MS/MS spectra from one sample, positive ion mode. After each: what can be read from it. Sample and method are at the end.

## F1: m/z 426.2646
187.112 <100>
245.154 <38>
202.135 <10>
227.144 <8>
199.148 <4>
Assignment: The ion is C26H36NO4+. Retention time: 5.0 min.
Peak assignments: 245.154 = C16H21O2+; 227.144 = C16H19O+; 202.135 = C14H18O+•; 187.112 = C13H15O+

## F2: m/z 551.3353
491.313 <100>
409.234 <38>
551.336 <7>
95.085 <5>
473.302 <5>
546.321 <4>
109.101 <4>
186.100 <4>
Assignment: Likely formula C32H48O6 ([M+Na]+, ion C32H48NaO6+). Retention time: 5.1 min.
Peak assignments: 551.336 = C32H48NaO6+ (precursor); 491.313 = C30H44NaO4+ (C2H4O2 lost); 473.302 = C30H42NaO3+ (C2H6O3 lost); 409.234 = C24H34NaO4+; 109.101 = C8H13+; 95.085 = C7H11+

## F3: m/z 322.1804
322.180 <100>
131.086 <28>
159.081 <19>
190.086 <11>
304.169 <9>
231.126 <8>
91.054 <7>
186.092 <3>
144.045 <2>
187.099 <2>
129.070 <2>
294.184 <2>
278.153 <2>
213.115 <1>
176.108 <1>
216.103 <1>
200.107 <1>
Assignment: Likely formula C21H23NO2 ([M+H]+, ion C21H24NO2+). Retention time: 5.1 min.
Peak assignments: 322.180 = C21H24NO2+ (precursor); 304.169 = C21H22NO+ (H2O lost); 278.153 = C19H20NO+ (C2H4O lost); 231.126 = C14H17NO2+•; 216.103 = C13H14NO2+; 200.107 = C13H14NO+; 190.086 = C11H12NO2+; 186.092 = C12H12NO+; 176.108 = C11H14NO+; 159.081 = C11H11O+; 144.045 = C9H6NO+; 131.086 = C10H11+; 129.070 = C10H9+; 91.054 = C7H7+

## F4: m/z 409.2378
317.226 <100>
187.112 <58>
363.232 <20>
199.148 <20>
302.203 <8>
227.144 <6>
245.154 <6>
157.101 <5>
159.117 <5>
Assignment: The ion is C26H33O4+. Likely class: Indanes. Retention time: 5.1 min.
Peak assignments: 363.232 = C25H31O2+ (CH2O2 lost); 317.226 = C24H29+ (C2H4O4 lost); 245.154 = C16H21O2+; 227.144 = C16H19O+; 199.148 = C15H19+; 187.112 = C13H15O+; 159.117 = C12H15+; 157.101 = C12H13+

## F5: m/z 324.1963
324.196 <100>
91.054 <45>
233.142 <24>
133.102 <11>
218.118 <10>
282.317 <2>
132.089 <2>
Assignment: The ion is C21H26NO2+. Likely class: Oxazinanes. Retention time: 5.2 min.
Peak assignments: 324.196 = C21H26NO2+ (precursor); 233.142 = C14H19NO2+•; 218.118 = C13H16NO2+; 133.102 = C10H13+; 91.054 = C7H7+

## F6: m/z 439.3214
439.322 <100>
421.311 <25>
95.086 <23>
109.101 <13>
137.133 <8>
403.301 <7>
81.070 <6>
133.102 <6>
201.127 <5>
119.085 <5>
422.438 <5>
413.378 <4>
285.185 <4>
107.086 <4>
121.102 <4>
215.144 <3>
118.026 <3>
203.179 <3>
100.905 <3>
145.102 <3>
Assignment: The ion is C29H43O3+. Retention time: 5.3 min.
Peak assignments: 439.322 = C29H43O3+ (precursor); 421.311 = C29H41O2+ (H2O lost); 403.301 = C29H39O+ (2 H2O lost); 285.185 = C19H25O2+; 215.144 = C15H19O+; 203.179 = C15H23+; 201.127 = C14H17O+; 145.102 = C11H13+; 137.133 = C10H17+; 133.102 = C10H13+; 121.102 = C9H13+; 119.085 = C9H11+; 109.101 = C8H13+; 107.086 = C8H11+; 95.086 = C7H11+; 81.070 = C6H9+

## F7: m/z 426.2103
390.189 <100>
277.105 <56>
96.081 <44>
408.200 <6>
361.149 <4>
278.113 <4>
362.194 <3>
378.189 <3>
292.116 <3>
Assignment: Ion formula probably C25H32NO3S+. This ion alone may not settle the call. Retention time: 5.3 min.
Peak assignments: 408.200 = C25H30NO2S+ (H2O lost); 390.189 = C25H28NOS+ (2 H2O lost); 277.105 = C19H17S+; 96.081 = C6H10N+

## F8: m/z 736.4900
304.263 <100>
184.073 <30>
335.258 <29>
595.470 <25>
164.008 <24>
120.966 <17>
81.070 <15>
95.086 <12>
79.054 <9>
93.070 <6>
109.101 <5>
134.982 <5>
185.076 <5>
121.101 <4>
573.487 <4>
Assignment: The ion is C39H72NNaO8P+. Likely class: Glycerophospholipids. This ion alone may not settle the call. Retention time: 5.4 min.
Peak assignments: 335.258 = C21H35O3+; 304.263 = C20H34NO+; 164.008 = C2H8NNaO4P+; 134.982 = CH5NaO4P+; 109.101 = C8H13+; 95.086 = C7H11+; 93.070 = C7H9+; 81.070 = C6H9+; 79.054 = C6H7+

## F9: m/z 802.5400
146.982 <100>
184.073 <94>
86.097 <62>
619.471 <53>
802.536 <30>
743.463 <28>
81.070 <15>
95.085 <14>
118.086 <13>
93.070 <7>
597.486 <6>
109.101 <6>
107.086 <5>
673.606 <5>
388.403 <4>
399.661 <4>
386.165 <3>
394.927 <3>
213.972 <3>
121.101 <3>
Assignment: The ion is C44H78NNaO8P+. Likely class: Glycerophospholipids. Retention time: 5.4 min.
Peak assignments: 802.536 = C44H78NNaO8P+ (precursor); 743.463 = C41H69NaO8P+ (C3H9N lost); 146.982 = C2H5NaO4P+; 118.086 = C5H12NO2+; 109.101 = C8H13+; 107.086 = C8H11+; 95.085 = C7H11+; 93.070 = C7H9+; 86.097 = C5H12N+; 81.070 = C6H9+

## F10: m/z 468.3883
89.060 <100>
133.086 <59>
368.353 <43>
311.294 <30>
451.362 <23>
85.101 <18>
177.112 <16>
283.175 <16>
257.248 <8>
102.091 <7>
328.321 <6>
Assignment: The ion is C24H54NO7+. Likely class: Organooxygen compounds. Retention time: 5.5 min.
Peak assignments: 451.362 = C24H51O7+ (NH3 lost); 368.353 = C23H46NO2+; 283.175 = C12H27O7+; 257.248 = C16H33O2+; 85.101 = C6H13+

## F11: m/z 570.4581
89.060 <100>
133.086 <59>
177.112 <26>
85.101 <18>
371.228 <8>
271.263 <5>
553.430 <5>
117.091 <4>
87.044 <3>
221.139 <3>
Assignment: Level 3: related to the [M+NH4]+ ion of Polidocanol, CCCCCCCCCCCCOCCOCCOCCOCCOCCOCCOCCOCCOCCO, with -CH2O (-30.0106 Da). 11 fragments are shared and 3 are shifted. So [M+NH4]+ of C29H60O9. The scaffold is a hypothesis. Retention time: 5.6 min.
Peak assignments: 553.430 = C29H61O9+ (NH3 lost); 371.228 = C16H35O9+; 271.263 = C17H35O2+; 221.139 = C10H21O5+; 177.112 = C8H17O4+; 133.086 = C6H13O3+; 117.091 = C6H13O2+; 89.060 = C4H9O2+; 87.044 = C4H7O2+; 85.101 = C6H13+

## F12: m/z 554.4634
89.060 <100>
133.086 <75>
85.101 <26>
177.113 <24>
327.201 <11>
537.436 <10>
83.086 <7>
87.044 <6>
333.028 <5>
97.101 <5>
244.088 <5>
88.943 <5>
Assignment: Likely formula C29H60O8 ([M+NH4]+, ion C29H64NO8+). Likely class: Organooxygen compounds. Retention time: 5.8 min.
Peak assignments: 537.436 = C29H61O8+ (NH3 lost); 327.201 = C14H31O8+; 97.101 = C7H13+; 87.044 = C4H7O2+; 85.101 = C6H13+; 83.086 = C6H11+
Ranked candidates for C29H60O8 [M+NH4]+: CCCCCCCCCCCCCCCOCCOCCOCCOCCOCCOCCOCCO (0.48); not listed (0.52)

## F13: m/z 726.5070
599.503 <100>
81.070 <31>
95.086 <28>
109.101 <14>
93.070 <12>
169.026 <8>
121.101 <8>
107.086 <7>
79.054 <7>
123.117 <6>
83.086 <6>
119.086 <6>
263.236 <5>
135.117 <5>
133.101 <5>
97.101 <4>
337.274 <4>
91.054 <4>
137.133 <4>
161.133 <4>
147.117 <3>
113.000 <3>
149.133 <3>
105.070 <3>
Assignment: Ion formula probably C40H73NO8P+. Retention time: 5.8 min.
Peak assignments: 599.503 = C39H67O4+; 337.274 = C21H37O3+; 263.236 = C18H31O+; 169.026 = C4H10O5P+; 135.117 = C10H15+; 133.101 = C10H13+; 123.117 = C9H15+; 121.101 = C9H13+; 119.086 = C9H11+; 109.101 = C8H13+; 107.086 = C8H11+; 97.101 = C7H13+; 95.086 = C7H11+; 93.070 = C7H9+; 83.086 = C6H11+; 81.070 = C6H9+; 79.054 = C6H7+

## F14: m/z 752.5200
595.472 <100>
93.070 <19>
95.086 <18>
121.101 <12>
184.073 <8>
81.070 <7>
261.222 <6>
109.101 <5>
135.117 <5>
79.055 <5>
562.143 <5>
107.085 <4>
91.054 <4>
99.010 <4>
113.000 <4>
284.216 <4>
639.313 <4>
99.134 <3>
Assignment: The ion is C40H76NNaO8P+. This ion alone may not settle the call. Retention time: 6.0 min.
Peak assignments: 261.222 = C18H29O+; 135.117 = C10H15+; 121.101 = C9H13+; 109.101 = C8H13+; 107.085 = C8H11+; 95.086 = C7H11+; 93.070 = C7H9+; 91.054 = C7H7+; 81.070 = C6H9+; 79.055 = C6H7+

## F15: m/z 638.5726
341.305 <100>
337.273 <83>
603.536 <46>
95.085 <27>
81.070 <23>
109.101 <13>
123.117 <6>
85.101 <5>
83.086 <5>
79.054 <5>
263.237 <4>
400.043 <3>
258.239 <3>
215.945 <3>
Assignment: DG 18:0_18:2, C39H72O5, [M+NH4]+; diacylglycerol by its class-specific fragments. Retention time: 6.0 min.
Peak assignments: 603.536 = C39H71O4+ (H2O + NH3 lost); 341.305 = C21H41O3+; 337.273 = C21H37O3+; 123.117 = C9H15+; 109.101 = C8H13+; 95.085 = C7H11+; 85.101 = C6H13+; 83.086 = C6H11+; 81.070 = C6H9+; 79.054 = C6H7+

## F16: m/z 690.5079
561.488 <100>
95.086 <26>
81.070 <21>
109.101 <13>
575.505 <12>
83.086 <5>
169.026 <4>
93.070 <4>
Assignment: The ion is C37H73NO8P+. Likely class: Glycerophospholipids. Retention time: 7.7 min.
Peak assignments: 561.488 = C36H65O4+; 109.101 = C8H13+; 95.086 = C7H11+; 83.086 = C6H11+; 81.070 = C6H9+

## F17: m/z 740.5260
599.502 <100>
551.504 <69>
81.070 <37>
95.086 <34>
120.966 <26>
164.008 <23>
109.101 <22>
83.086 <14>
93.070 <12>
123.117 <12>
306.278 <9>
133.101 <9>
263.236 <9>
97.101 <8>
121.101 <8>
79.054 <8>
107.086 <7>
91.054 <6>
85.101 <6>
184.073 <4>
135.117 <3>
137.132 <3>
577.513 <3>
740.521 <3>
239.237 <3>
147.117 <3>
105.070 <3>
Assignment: Lipid: PE 36:4 (C41H74NO8P, [M+H]+). Retention time: 7.7 min.
Peak assignments: 740.521 = C41H75NO8P+ (precursor); 599.502 = C39H67O4+; 551.504 = C35H67O4+; 306.278 = C20H36NO+; 263.236 = C18H31O+; 133.101 = C10H13+; 123.117 = C9H15+; 121.101 = C9H13+; 109.101 = C8H13+; 107.086 = C8H11+; 97.101 = C7H13+; 95.086 = C7H11+; 93.070 = C7H9+; 91.054 = C7H7+; 85.101 = C6H13+; 83.086 = C6H11+; 81.070 = C6H9+; 79.054 = C6H7+

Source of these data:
Organism: Cucumis melo
Instrument: Q Exactive
Sample: material: root, middle section; time: 5 days; treatment: Pseudomonas 1606 plus Bacillus FZB42
Dataset: bacterized roots
